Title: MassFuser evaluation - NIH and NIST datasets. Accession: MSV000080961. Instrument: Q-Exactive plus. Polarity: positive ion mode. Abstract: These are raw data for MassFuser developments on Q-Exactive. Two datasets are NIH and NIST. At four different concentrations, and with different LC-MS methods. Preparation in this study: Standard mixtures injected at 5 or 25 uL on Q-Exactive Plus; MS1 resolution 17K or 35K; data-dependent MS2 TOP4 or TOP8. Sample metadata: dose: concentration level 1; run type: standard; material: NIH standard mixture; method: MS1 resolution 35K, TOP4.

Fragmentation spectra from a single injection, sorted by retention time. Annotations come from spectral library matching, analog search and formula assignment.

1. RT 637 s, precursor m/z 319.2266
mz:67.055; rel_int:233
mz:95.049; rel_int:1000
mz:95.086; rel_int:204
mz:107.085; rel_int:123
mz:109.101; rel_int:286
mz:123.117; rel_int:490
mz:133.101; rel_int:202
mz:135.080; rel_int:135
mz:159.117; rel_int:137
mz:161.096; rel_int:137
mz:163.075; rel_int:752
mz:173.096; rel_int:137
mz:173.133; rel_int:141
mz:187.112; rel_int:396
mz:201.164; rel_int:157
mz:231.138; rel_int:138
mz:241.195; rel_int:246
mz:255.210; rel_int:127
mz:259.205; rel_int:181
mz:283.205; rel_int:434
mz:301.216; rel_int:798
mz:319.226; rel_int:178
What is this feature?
The ion is C20H31O3+.
Peak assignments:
  67.055 = C5H7+
  95.049 = C6H7O+
  95.086 = C7H11+
  107.085 = C8H11+
  109.101 = C8H13+
  123.117 = C9H15+ (C11H16O3 lost)
  133.101 = C10H13+ (C10H18O3 lost)
  135.080 = C9H11O+ (C11H20O2 lost)
  159.117 = C12H15+ (C8H16O3 lost)
  161.096 = C11H13O+ (C9H18O2 lost)
  163.075 = C10H11O2+ (C10H20O lost)
  173.096 = C12H13O+ (C8H18O2 lost)
  173.133 = C13H17+ (C7H14O3 lost)
  187.112 = C13H15O+ (C7H16O2 lost)
  201.164 = C15H21+ (C5H10O3 lost)
  231.138 = C15H19O2+ (C5H12O lost)
  241.195 = C18H25+ (C2H6O3 lost)
  255.210 = C19H27+ (CH2O2 + H2O lost)
  259.205 = C18H27O+ (C2H4O2 lost)
  283.205 = C20H27O+ (2 H2O lost)
  301.216 = C20H29O2+ (H2O lost)
  319.226 = precursor
Ranked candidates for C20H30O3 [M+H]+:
  14% Prehispanolone, CC1C(=O)CC2C(C)(C)CCCC2(C)C12CCC1(C=COC1)O2
  86% other

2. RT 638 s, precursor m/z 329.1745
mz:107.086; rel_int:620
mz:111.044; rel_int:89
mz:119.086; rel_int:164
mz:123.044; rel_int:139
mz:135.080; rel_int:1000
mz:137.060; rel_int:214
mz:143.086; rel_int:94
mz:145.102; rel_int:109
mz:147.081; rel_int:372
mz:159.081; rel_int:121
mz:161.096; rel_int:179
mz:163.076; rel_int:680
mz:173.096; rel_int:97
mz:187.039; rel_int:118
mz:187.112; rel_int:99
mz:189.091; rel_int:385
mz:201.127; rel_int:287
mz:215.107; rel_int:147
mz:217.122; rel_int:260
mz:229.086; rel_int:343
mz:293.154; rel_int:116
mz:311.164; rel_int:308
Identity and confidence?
The ion is C20H25O4+.
Peak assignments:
  107.086 = C8H11+
  111.044 = C6H7O2+
  119.086 = C9H11+
  123.044 = C7H7O2+
  135.080 = C9H11O+ (C11H14O3 lost)
  137.060 = C8H9O2+ (C12H16O2 lost)
  143.086 = C11H11+ (C9H14O4 lost)
  145.102 = C11H13+ (C9H12O4 lost)
  147.081 = C10H11O+ (C10H14O3 lost)
  159.081 = C11H11O+ (C9H14O3 lost)
  161.096 = C11H13O+ (C9H12O3 lost)
  163.076 = C10H11O2+ (C10H14O2 lost)
  173.096 = C12H13O+ (C8H12O3 lost)
  187.039 = C11H7O3+ (C9H18O lost)
  187.112 = C13H15O+ (C7H10O3 lost)
  189.091 = C12H13O2+ (C8H12O2 lost)
  201.127 = C14H17O+ (C6H8O3 lost)
  215.107 = C14H15O2+ (C6H10O2 lost)
  217.122 = C14H17O2+ (C6H8O2 lost)
  229.086 = C14H13O3+ (C6H12O lost)
  293.154 = C20H21O2+ (2 H2O lost)
  311.164 = C20H23O3+ (H2O lost)

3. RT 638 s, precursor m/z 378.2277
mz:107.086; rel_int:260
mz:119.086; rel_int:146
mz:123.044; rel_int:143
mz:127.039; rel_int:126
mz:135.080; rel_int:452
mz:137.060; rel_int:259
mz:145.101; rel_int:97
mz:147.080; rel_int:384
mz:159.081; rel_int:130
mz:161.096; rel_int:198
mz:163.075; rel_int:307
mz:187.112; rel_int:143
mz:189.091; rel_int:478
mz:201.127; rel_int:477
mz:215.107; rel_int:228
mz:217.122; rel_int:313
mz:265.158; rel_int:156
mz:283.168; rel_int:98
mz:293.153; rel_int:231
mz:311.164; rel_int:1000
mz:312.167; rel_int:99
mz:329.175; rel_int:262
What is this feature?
The ion is C21H32NO5+.
Peak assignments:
  107.086 = C8H11+
  119.086 = C9H11+
  123.044 = C7H7O2+
  127.039 = C6H7O3+
  135.080 = C9H11O+
  137.060 = C8H9O2+
  145.101 = C11H13+
  147.080 = C10H11O+
  159.081 = C11H11O+
  161.096 = C11H13O+
  163.075 = C10H11O2+
  187.112 = C13H15O+ (C8H17NO4 lost)
  189.091 = C12H13O2+ (C9H19NO3 lost)
  201.127 = C14H17O+ (C7H15NO4 lost)
  215.107 = C14H15O2+ (C7H17NO3 lost)
  217.122 = C14H17O2+ (C7H15NO3 lost)
  265.158 = C19H21O+ (C2H11NO4 lost)
  293.153 = C20H21O2+ (CH11NO3 lost)
  311.164 = C20H23O3+ (CH9NO2 lost)
  329.175 = C20H25O4+ (CH7NO lost)

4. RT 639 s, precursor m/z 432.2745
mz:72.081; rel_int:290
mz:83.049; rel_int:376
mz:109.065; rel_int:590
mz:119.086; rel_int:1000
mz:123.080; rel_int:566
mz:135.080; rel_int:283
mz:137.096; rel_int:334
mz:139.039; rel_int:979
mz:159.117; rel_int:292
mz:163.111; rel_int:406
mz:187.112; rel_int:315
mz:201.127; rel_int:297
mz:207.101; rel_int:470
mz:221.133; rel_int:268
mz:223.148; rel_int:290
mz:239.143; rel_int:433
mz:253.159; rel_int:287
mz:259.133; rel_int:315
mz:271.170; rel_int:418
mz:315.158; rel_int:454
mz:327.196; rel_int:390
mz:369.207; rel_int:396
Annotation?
The ion is C25H38NO5+.
Peak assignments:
  72.081 = C4H10N+
  83.049 = C5H7O+
  109.065 = C7H9O+
  119.086 = C9H11+
  123.080 = C8H11O+
  135.080 = C9H11O+
  137.096 = C9H13O+
  139.039 = C7H7O3+
  159.117 = C12H15+
  163.111 = C11H15O+
  187.112 = C13H15O+
  201.127 = C14H17O+
  207.101 = C12H15O3+
  221.133 = C17H17+
  223.148 = C17H19+
  239.143 = C17H19O+ (C8H19NO4 lost)
  253.159 = C18H21O+ (C7H17NO4 lost)
  259.133 = C16H19O3+ (C9H19NO2 lost)
  271.170 = C18H23O2+ (C7H15NO3 lost)
  315.158 = C19H23O4+ (C6H15NO lost)
  327.196 = C21H27O3+ (C4H11NO2 lost)
  369.207 = C23H29O4+ (C2H9NO lost)

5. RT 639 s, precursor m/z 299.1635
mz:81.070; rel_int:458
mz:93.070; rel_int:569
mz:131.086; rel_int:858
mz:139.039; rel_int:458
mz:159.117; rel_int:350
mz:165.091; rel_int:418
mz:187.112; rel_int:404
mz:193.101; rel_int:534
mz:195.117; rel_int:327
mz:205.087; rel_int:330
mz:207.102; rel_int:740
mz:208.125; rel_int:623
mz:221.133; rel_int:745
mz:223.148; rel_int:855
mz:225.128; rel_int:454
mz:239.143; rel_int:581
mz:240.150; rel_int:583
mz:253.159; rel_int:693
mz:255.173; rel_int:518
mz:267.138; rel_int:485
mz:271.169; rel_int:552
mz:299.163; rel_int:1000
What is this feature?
Ion formula probably C19H23O3+.
Peak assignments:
  81.070 = C6H9+
  93.070 = C7H9+
  131.086 = C10H11+ (C9H12O3 lost)
  139.039 = C7H7O3+ (C12H16 lost)
  159.117 = C12H15+ (C7H8O3 lost)
  165.091 = C10H13O2+ (C9H10O lost)
  187.112 = C13H15O+ (C6H8O2 lost)
  193.101 = C15H13+ (C4H10O3 lost)
  195.117 = C15H15+ (C4H8O3 lost)
  205.087 = C12H13O3+ (C7H10 lost)
  207.102 = C12H15O3+ (C7H8 lost)
  208.125 = C16H16+•
  221.133 = C17H17+ (C2H6O3 lost)
  223.148 = C17H19+ (C2H4O3 lost)
  225.128 = C16H17O+ (C3H6O2 lost)
  239.143 = C17H19O+ (C2H4O2 lost)
  240.150 = C17H20O+•
  253.159 = C18H21O+ (CH2O2 lost)
  267.138 = C18H19O2+ (CH4O lost)
  271.169 = C18H23O2+ (CO lost)
  299.163 = precursor

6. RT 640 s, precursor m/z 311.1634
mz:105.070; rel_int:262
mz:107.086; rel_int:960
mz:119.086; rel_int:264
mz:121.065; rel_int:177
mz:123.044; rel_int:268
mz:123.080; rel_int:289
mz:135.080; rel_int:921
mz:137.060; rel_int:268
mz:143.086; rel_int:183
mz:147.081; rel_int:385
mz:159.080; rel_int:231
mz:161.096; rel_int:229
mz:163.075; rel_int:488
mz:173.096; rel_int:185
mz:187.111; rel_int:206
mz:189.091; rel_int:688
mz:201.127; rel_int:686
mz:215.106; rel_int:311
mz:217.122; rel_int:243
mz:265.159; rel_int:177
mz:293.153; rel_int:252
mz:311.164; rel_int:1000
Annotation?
The ion is C20H23O3+.
Peak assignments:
  105.070 = C8H9+
  107.086 = C8H11+
  119.086 = C9H11+ (C11H12O3 lost)
  121.065 = C8H9O+ (C12H14O2 lost)
  123.044 = C7H7O2+ (C13H16O lost)
  123.080 = C8H11O+ (C12H12O2 lost)
  135.080 = C9H11O+ (C11H12O2 lost)
  137.060 = C8H9O2+ (C12H14O lost)
  143.086 = C11H11+ (C9H12O3 lost)
  147.081 = C10H11O+ (C10H12O2 lost)
  159.080 = C11H11O+ (C9H12O2 lost)
  161.096 = C11H13O+ (C9H10O2 lost)
  163.075 = C10H11O2+ (C10H12O lost)
  173.096 = C12H13O+ (C8H10O2 lost)
  187.111 = C13H15O+ (C7H8O2 lost)
  189.091 = C12H13O2+ (C8H10O lost)
  201.127 = C14H17O+ (C6H6O2 lost)
  215.106 = C14H15O2+ (C6H8O lost)
  217.122 = C14H17O2+ (C6H6O lost)
  265.159 = C19H21O+ (CH2O2 lost)
  293.153 = C20H21O2+ (H2O lost)
  311.164 = precursor

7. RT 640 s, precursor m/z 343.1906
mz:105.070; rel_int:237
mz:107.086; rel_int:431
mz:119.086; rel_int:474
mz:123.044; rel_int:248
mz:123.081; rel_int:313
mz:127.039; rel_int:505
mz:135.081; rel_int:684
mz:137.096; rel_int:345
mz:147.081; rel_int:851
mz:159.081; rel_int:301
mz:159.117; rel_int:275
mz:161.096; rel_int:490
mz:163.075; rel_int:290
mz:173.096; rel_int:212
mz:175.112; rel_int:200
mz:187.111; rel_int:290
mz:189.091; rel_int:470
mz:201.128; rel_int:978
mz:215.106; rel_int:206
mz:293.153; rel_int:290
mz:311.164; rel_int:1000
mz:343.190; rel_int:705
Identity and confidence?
The ion is C21H27O4+.
Peak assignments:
  105.070 = C8H9+
  107.086 = C8H11+
  119.086 = C9H11+
  123.044 = C7H7O2+
  123.081 = C8H11O+
  127.039 = C6H7O3+
  135.081 = C9H11O+
  137.096 = C9H13O+
  147.081 = C10H11O+ (C11H16O3 lost)
  159.081 = C11H11O+ (C10H16O3 lost)
  159.117 = C12H15+ (C9H12O4 lost)
  161.096 = C11H13O+ (C10H14O3 lost)
  163.075 = C10H11O2+ (C11H16O2 lost)
  173.096 = C12H13O+ (C9H14O3 lost)
  175.112 = C12H15O+ (C9H12O3 lost)
  187.111 = C13H15O+ (C8H12O3 lost)
  189.091 = C12H13O2+ (C9H14O2 lost)
  201.128 = C14H17O+ (C7H10O3 lost)
  215.106 = C14H15O2+ (C7H12O2 lost)
  293.153 = C20H21O2+ (CH6O2 lost)
  311.164 = C20H23O3+ (CH4O lost)
  343.190 = precursor

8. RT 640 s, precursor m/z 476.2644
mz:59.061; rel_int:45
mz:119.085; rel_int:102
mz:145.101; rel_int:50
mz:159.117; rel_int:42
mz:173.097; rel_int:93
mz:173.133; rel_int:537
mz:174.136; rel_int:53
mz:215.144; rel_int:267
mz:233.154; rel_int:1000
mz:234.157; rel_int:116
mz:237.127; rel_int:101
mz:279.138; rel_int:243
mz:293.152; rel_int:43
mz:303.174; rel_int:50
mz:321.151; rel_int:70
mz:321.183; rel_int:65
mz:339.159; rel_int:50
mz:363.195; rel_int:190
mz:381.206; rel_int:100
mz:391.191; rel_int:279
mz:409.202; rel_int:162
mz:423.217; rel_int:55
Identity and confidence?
C26H38NO7+; most likely C26H34O7 as [M+NH4]+. No structure assigned.
Peak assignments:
  119.085 = C9H11+
  145.101 = C11H13+
  159.117 = C12H15+
  173.097 = C12H13O+
  173.133 = C13H17+
  215.144 = C15H19O+
  233.154 = C15H21O2+
  237.127 = C17H17O+
  363.195 = C24H27O3+ (C2H11NO4 lost)
  381.206 = C24H29O4+ (C2H9NO3 lost)
  391.191 = C25H27O4+ (CH11NO3 lost)
  409.202 = C25H29O5+ (CH9NO2 lost)
  423.217 = C26H31O5+ (2 H2O + NH3 lost)

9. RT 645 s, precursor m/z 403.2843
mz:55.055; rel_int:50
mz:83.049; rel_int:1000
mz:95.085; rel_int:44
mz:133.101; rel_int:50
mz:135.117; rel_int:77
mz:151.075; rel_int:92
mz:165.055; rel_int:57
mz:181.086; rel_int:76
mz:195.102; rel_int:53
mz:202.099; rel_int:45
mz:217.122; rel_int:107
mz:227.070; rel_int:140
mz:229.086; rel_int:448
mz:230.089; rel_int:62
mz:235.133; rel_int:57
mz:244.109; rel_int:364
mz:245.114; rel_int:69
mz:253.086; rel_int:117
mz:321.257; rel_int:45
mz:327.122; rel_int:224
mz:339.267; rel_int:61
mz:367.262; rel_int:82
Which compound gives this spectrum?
The ion is C25H39O4+.
Peak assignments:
  55.055 = C4H7+
  83.049 = C5H7O+
  95.085 = C7H11+
  133.101 = C10H13+
  135.117 = C10H15+
  151.075 = C9H11O2+
  165.055 = C9H9O3+
  181.086 = C10H13O3+
  195.102 = C11H15O3+
  217.122 = C14H17O2+ (C11H22O2 lost)
  235.133 = C14H19O3+ (C11H20O lost)
  244.109 = C15H16O3+•
  321.257 = C24H33+ (CH6O4 lost)
  339.267 = C24H35O+ (CH2O2 + H2O lost)
  367.262 = C25H35O2+ (2 H2O lost)

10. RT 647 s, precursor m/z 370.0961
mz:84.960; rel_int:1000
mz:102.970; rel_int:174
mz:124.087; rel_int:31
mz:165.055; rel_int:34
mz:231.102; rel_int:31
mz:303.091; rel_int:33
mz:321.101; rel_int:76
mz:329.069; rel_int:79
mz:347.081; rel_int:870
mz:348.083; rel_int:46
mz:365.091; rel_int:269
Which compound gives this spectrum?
Unassigned.

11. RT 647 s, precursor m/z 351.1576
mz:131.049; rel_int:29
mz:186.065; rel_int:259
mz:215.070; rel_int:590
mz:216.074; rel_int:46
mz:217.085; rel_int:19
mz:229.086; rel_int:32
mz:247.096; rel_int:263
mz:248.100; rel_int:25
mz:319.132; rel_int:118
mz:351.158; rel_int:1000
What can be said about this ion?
The ion is C22H23O4+.
Peak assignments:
  131.049 = C9H7O+
  215.070 = C13H11O3+ (C9H12O lost)
  229.086 = C14H13O3+ (C8H10O lost)
  247.096 = C14H15O4+ (C8H8 lost)
  319.132 = C21H19O3+ (CH4O lost)
  351.158 = precursor

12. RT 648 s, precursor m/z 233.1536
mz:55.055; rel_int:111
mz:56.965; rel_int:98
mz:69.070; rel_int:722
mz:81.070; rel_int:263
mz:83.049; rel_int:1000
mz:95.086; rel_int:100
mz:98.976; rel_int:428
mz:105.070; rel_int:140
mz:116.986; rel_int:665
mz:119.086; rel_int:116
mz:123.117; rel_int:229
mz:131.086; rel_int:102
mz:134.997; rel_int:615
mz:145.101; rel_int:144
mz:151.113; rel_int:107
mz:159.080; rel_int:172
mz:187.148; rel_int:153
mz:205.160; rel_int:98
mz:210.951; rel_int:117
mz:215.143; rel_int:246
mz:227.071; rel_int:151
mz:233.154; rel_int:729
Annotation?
The ion is C15H21O2+.
Peak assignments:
  55.055 = C4H7+ (C11H14O2 lost)
  69.070 = C5H9+ (C10H12O2 lost)
  81.070 = C6H9+ (C9H12O2 lost)
  83.049 = C5H7O+ (C10H14O lost)
  95.086 = C7H11+ (C8H10O2 lost)
  105.070 = C8H9+ (C7H12O2 lost)
  119.086 = C9H11+ (C6H10O2 lost)
  123.117 = C9H15+ (C6H6O2 lost)
  131.086 = C10H11+ (C5H10O2 lost)
  145.101 = C11H13+ (C4H8O2 lost)
  151.113 = C10H15O+ (C5H6O lost)
  159.080 = C11H11O+ (C4H10O lost)
  187.148 = C14H19+ (CH2O2 lost)
  205.160 = C14H21O+ (CO lost)
  215.143 = C15H19O+ (H2O lost)
  233.154 = precursor
Ranked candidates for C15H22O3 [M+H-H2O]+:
  11% 2-cis,4-trans-xanthoxin, CC(C=CC12OC1(C)CC(O)CC2(C)C)=CC=O
  89% other

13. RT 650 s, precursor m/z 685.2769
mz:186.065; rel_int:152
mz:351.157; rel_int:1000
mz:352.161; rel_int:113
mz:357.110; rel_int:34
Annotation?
No annotation.

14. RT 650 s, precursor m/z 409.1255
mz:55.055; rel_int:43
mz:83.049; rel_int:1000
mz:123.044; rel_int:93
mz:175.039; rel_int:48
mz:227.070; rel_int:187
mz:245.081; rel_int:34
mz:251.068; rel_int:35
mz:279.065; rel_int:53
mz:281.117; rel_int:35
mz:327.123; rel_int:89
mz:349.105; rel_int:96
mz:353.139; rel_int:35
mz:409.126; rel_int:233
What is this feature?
The ion is C21H22NaO7+.
Peak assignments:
  55.055 = C4H7+
  83.049 = C5H7O+
  123.044 = C7H7O2+
  175.039 = C10H7O3+
  227.070 = C14H11O3+ (C7H11NaO4 lost)
  279.065 = C17H11O4+ (C4H11NaO3 lost)
  327.123 = C19H19O5+ (C2H3NaO2 lost)
  349.105 = C19H18NaO5+ (C2H4O2 lost)
  409.126 = precursor

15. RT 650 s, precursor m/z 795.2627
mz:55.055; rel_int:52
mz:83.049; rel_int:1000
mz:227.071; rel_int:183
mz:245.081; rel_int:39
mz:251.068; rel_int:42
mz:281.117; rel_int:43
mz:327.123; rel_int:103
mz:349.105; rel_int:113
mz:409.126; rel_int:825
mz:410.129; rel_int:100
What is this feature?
The ion is C42H44NaO14+.
Peak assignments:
  55.055 = C4H7+
  83.049 = C5H7O+
  227.071 = C14H11O3+
  251.068 = C14H12NaO3+
  281.117 = C18H17O3+
  327.123 = C19H19O5+
  349.105 = C19H18NaO5+
  409.126 = C21H22NaO7+

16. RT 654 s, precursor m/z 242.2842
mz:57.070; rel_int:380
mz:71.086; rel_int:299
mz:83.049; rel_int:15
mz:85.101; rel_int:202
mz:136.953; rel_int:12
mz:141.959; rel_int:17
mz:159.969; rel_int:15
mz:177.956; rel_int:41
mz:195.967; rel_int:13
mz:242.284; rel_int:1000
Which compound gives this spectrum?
The ion is C16H36N+. Class: Organonitrogen compounds.
Peak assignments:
  57.070 = C4H9+ (C12H27N lost)
  71.086 = C5H11+ (C11H25N lost)
  85.101 = C6H13+ (C10H23N lost)
  242.284 = precursor

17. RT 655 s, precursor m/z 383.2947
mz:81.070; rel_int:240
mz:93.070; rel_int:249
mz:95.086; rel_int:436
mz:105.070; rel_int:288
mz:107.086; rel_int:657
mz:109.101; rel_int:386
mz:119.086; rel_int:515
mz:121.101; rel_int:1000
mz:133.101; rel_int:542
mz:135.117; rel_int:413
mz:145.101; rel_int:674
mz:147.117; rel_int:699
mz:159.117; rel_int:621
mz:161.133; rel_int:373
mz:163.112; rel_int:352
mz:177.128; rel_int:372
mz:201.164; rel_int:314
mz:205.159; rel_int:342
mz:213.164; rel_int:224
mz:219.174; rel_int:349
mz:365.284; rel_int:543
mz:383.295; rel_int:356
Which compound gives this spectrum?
The ion is C26H39O2+.
Peak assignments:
  81.070 = C6H9+
  93.070 = C7H9+
  95.086 = C7H11+
  105.070 = C8H9+
  107.086 = C8H11+
  109.101 = C8H13+
  119.086 = C9H11+
  121.101 = C9H13+
  133.101 = C10H13+
  135.117 = C10H15+
  145.101 = C11H13+
  147.117 = C11H15+
  159.117 = C12H15+
  161.133 = C12H17+
  163.112 = C11H15O+
  177.128 = C12H17O+
  201.164 = C15H21+ (C11H18O2 lost)
  205.159 = C14H21O+ (C12H18O lost)
  213.164 = C16H21+ (C10H18O2 lost)
  219.174 = C15H23O+ (C11H16O lost)
  365.284 = C26H37O+ (H2O lost)
  383.295 = precursor

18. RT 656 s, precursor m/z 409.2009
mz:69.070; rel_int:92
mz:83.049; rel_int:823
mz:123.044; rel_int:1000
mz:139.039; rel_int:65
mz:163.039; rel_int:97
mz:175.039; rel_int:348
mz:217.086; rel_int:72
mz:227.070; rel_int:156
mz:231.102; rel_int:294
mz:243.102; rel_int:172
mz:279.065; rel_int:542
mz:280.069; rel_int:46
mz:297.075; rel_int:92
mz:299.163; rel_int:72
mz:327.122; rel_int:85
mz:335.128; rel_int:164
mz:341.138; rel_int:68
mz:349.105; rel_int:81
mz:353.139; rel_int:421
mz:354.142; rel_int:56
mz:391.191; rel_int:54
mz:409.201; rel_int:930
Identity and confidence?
C25H28O5, [M+H]+: 3-(2,4-dihydroxyphenyl)-7-hydroxy-6,8-bis(3-methylbut-2-enyl)-2,3-dihydrochromen-4-one or an isomer (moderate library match). C(C=C(C)C)c1cc2c(c(CC=C(C)C)c1O)OCC(c1ccc(O)cc1O)C2=O.
Peak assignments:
  69.070 = C5H9+
  123.044 = C7H7O2+
  139.039 = C7H7O3+
  163.039 = C9H7O3+
  175.039 = C10H7O3+
  217.086 = C13H13O3+ (C12H16O2 lost)
  231.102 = C14H15O3+ (C11H14O2 lost)
  243.102 = C15H15O3+ (C10H14O2 lost)
  279.065 = C17H11O4+ (C8H18O lost)
  297.075 = C17H13O5+ (C8H16 lost)
  299.163 = C19H23O3+ (C6H6O2 lost)
  335.128 = C21H19O4+ (C4H10O lost)
  341.138 = C20H21O5+ (C5H8 lost)
  353.139 = C21H21O5+ (C4H8 lost)
  391.191 = C25H27O4+ (H2O lost)
  409.201 = precursor

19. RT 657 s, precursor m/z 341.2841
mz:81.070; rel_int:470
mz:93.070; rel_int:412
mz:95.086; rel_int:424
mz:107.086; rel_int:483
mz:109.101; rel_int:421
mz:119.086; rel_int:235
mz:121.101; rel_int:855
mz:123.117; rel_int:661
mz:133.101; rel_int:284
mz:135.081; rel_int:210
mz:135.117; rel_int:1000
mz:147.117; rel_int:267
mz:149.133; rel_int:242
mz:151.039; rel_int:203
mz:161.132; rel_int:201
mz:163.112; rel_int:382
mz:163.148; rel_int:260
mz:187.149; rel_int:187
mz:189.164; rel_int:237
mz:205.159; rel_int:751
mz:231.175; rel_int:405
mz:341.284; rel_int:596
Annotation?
The ion is C24H37O+.
Peak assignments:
  81.070 = C6H9+
  93.070 = C7H9+
  95.086 = C7H11+
  107.086 = C8H11+
  109.101 = C8H13+
  119.086 = C9H11+
  121.101 = C9H13+
  123.117 = C9H15+
  133.101 = C10H13+
  135.081 = C9H11O+
  135.117 = C10H15+
  147.117 = C11H15+ (C13H22O lost)
  149.133 = C11H17+ (C13H20O lost)
  161.132 = C12H17+ (C12H20O lost)
  163.112 = C11H15O+ (C13H22 lost)
  163.148 = C12H19+ (C12H18O lost)
  187.149 = C14H19+ (C10H18O lost)
  189.164 = C14H21+ (C10H16O lost)
  205.159 = C14H21O+ (C10H16 lost)
  231.175 = C16H23O+ (C8H14 lost)
  341.284 = precursor

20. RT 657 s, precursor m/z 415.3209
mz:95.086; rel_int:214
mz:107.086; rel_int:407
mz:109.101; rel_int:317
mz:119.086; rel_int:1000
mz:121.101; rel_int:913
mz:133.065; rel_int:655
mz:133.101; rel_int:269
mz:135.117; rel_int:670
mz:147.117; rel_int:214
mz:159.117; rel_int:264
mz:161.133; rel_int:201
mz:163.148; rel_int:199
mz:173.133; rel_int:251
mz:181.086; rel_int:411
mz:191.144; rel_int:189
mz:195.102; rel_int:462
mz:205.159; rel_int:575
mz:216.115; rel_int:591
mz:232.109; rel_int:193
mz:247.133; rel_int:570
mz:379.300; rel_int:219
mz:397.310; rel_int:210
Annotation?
The ion is C27H43O3+.
Peak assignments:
  95.086 = C7H11+
  107.086 = C8H11+
  109.101 = C8H13+
  119.086 = C9H11+
  121.101 = C9H13+
  133.065 = C9H9O+
  133.101 = C10H13+
  135.117 = C10H15+
  147.117 = C11H15+
  159.117 = C12H15+
  161.133 = C12H17+
  163.148 = C12H19+
  173.133 = C13H17+
  181.086 = C10H13O3+
  191.144 = C13H19O+
  195.102 = C11H15O3+
  205.159 = C14H21O+
  216.115 = C14H16O2+•
  232.109 = C14H16O3+•
  247.133 = C15H19O3+ (C12H24 lost)
  379.300 = C27H39O+ (2 H2O lost)
  397.310 = C27H41O2+ (H2O lost)
